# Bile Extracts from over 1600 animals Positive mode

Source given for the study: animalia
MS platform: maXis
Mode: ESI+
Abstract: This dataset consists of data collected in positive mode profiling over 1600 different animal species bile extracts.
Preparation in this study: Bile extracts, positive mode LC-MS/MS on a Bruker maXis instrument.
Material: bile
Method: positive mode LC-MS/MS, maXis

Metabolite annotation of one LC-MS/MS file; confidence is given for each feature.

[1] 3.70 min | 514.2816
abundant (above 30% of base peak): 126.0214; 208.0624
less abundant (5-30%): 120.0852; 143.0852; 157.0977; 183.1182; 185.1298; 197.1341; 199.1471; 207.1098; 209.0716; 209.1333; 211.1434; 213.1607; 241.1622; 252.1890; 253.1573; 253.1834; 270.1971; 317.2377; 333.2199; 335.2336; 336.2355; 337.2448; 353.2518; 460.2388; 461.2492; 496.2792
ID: The ion is C26H44NO7S+. Likely class: Steroids and steroid derivatives.
Annotated peaks: m/z 126.0214 C2H8NO3S+ | m/z 143.0852 C11H11+ | m/z 183.1182 C11H19S+ | m/z 197.1341 C12H21S+ | m/z 199.1471 C15H19+ | m/z 208.0624 C7H14NO4S+ | m/z 209.1333 C13H21S+ | m/z 241.1622 C14H25OS+ | m/z 253.1573 C18H21O+ | m/z 333.2199 C24H29O+ | m/z 335.2336 C24H31O+
Ranked candidates for C26H43NO7S [M+H]+: CC(CCC(=O)NCCS(=O)(=O)O)C1C(O)CC2C3C(O)CC4CC(=O)CCC4(C)C3CCC21C (in silico): 13% | 7-oxo-taurodeoxycholate, CC(CCC(=O)NCCS(=O)(=O)O)C1CCC2C3C(=O)CC4CC(O)CCC4(C)C3CC(O)C12C: 7% | none of these: 80%

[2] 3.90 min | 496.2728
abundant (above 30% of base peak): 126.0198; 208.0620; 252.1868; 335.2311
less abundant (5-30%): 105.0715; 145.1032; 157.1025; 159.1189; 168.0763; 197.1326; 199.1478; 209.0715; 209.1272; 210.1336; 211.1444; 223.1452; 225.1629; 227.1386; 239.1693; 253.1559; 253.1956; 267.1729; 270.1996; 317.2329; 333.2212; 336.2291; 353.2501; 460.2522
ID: The ion is C26H42NO6S+. Likely class: Steroids and steroid derivatives.
Annotated peaks: m/z 145.1032 C8H17S+ | m/z 159.1189 C9H19S+ | m/z 197.1326 C15H17+ | m/z 199.1478 C15H19+ | m/z 208.0620 C7H14NO4S+ | m/z 210.1336 C8H20NO5+ | m/z 225.1629 C17H21+ | m/z 252.1868 C19H24+• | m/z 253.1559 C18H21O+ | m/z 267.1729 C19H23O+ | m/z 336.2291 C23H30NO+ | m/z 353.2501 C21H37O2S+ | m/z 460.2522 C26H38NO4S+ loss of 2 H2O

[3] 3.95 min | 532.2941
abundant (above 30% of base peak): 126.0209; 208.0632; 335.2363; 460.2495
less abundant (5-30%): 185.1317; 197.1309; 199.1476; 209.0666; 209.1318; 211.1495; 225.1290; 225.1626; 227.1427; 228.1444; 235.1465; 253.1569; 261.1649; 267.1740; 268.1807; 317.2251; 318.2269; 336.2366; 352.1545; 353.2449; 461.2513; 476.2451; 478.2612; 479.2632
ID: Ion C26H46NO8S+, likely [M+H]+ of C26H45NO8S; structure open. Likely class: Steroids and steroid derivatives.
Annotated peaks: m/z 126.0209 C2H8NO3S+ | m/z 185.1317 C14H17+ | m/z 197.1309 C15H17+ | m/z 199.1476 C15H19+ | m/z 208.0632 C7H14NO4S+ | m/z 209.1318 C16H17+ | m/z 211.1495 C13H23S+ | m/z 225.1290 C13H21OS+ | m/z 225.1626 C17H21+ | m/z 227.1427 C16H19O+ | m/z 235.1465 C18H19+ | m/z 253.1569 C18H21O+ | m/z 261.1649 C17H25S+ | m/z 267.1740 C19H23O+ | m/z 317.2251 C24H29+ | m/z 353.2449 C24H33O2+ | m/z 460.2495 C26H38NO4S+ loss of H8O4 | m/z 478.2612 C26H40NO5S+ loss of 3 H2O

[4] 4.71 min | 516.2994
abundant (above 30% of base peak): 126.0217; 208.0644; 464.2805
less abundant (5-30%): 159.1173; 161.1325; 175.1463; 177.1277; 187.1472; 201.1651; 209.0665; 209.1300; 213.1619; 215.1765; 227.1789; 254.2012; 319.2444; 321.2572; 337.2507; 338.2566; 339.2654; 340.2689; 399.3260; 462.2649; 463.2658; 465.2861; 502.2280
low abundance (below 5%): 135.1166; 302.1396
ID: [M+H]+ of C26H45NO7S. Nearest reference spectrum Taurocholic acid, CC(CCC(O)=NCCS(=O)(=O)O)C1CCC2C3C(O)CC4CC(O)CCC4(C)C3CC(O)C12C; the fit is partial, so an isomer is as likely. Ambiguous: CC(CCC(=O)NCCS(=O)(=O)O)C1C(O)CC2C3C(O)CC4CC(O)CCC4(C)C3CCC21C fits too. (Lipids and lipid-like molecules / Steroids and steroid derivatives).
Annotated peaks: m/z 126.0217 C2H8NO3S+ | m/z 159.1173 C12H15+ | m/z 161.1325 C12H17+ | m/z 187.1472 C14H19+ | m/z 201.1651 C12H25S+ | m/z 208.0644 C7H14NO4S+ | m/z 209.1300 C16H17+ | m/z 213.1619 C16H21+ | m/z 227.1789 C17H23+ | m/z 337.2507 C24H33O+ | m/z 339.2654 C24H35O+ | m/z 462.2649 C26H40NO4S+ loss of 3 H2O

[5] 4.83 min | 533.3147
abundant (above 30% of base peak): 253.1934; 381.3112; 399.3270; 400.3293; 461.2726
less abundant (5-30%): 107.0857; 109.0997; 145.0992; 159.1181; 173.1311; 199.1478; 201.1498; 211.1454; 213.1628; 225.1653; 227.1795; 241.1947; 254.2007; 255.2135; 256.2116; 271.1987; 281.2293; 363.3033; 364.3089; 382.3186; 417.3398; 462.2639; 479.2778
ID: [M+H]+ of C27H48O8S; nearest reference CC(CCCC(C)(O)COS(=O)(=O)O)C1CCC2C3C(O)CC4CC(O)CCC4(C)C3CC(O)C12C, or a close isomer.
Annotated peaks: m/z 107.0857 C8H11+ | m/z 109.0997 C8H13+ | m/z 173.1311 C13H17+ | m/z 199.1478 C15H19+ | m/z 213.1628 C16H21+ | m/z 227.1795 C17H23+ | m/z 241.1947 C18H25+ | m/z 253.1934 C19H25+ | m/z 255.2135 C16H31S+ | m/z 281.2293 C18H33S+ | m/z 399.3270 C24H47O2S+ | m/z 417.3398 C24H49O3S+ | m/z 461.2726 C27H41O4S+ loss of H8O4 | m/z 479.2778 C27H43O5S+ loss of 3 H2O

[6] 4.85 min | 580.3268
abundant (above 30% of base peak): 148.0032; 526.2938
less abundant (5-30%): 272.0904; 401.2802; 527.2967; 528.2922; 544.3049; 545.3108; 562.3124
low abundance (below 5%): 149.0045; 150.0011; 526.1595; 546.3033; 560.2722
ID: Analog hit: (((3a,7a,14a)-3,7,14-trihydroxy-24-oxocholan-24-yl)amino)ethanesulfonic acid | CC(CCC(=O)NCCS(=O)(=O)O)C1CCC2(O)C3C(O)CC4CC(O)CCC4(C)C3CCC12C | [M+Na]+ | delta +42.0470 | +C3H6. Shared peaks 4, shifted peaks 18. Likely C29H51NO7S, observed as [M+Na]+. The link is tentative.
Annotated peaks: m/z 528.2922 C25H47NNaO7S+ loss of C4H4 | m/z 562.3124 C29H49NNaO6S+ loss of H2O

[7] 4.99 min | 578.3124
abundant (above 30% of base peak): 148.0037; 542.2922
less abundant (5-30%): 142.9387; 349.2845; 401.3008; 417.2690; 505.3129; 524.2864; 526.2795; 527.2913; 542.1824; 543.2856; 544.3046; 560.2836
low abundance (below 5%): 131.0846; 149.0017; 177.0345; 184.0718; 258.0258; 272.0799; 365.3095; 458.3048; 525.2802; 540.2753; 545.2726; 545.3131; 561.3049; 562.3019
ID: Ion C29H49NNaO7S+, likely [M+Na]+ of C29H49NO7S; structure open. Likely class: Steroids and steroid derivatives.
Annotated peaks: m/z 148.0037 C2H7NNaO3S+ | m/z 149.0017 C6H6NaOS+ | m/z 525.2802 C26H46NaO7S+ loss of C3H3N

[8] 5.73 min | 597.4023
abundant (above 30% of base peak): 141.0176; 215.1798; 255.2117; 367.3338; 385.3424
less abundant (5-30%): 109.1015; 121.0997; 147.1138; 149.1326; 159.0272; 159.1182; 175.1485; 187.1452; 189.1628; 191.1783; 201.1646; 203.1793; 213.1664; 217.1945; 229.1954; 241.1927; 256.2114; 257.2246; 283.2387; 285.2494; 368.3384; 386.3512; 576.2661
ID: Ion C33H57O9+, likely [M+H]+ of C33H56O9; structure open. Likely class: Steroids and steroid derivatives.
Annotated peaks: m/z 109.1015 C8H13+ | m/z 121.0997 C9H13+ | m/z 141.0176 C6H5O4+ | m/z 149.1326 C11H17+ | m/z 159.0272 C6H7O5+ | m/z 175.1485 C13H19+ | m/z 189.1628 C14H21+ | m/z 191.1783 C14H23+ | m/z 203.1793 C15H23+ | m/z 215.1798 C16H23+ | m/z 217.1945 C16H25+ | m/z 229.1954 C17H25+ | m/z 241.1927 C18H25+ | m/z 257.2246 C19H29+ | m/z 283.2387 C21H31+ | m/z 367.3338 C27H43+ | m/z 385.3424 C27H45O+ | m/z 386.3512 C27H46O+•
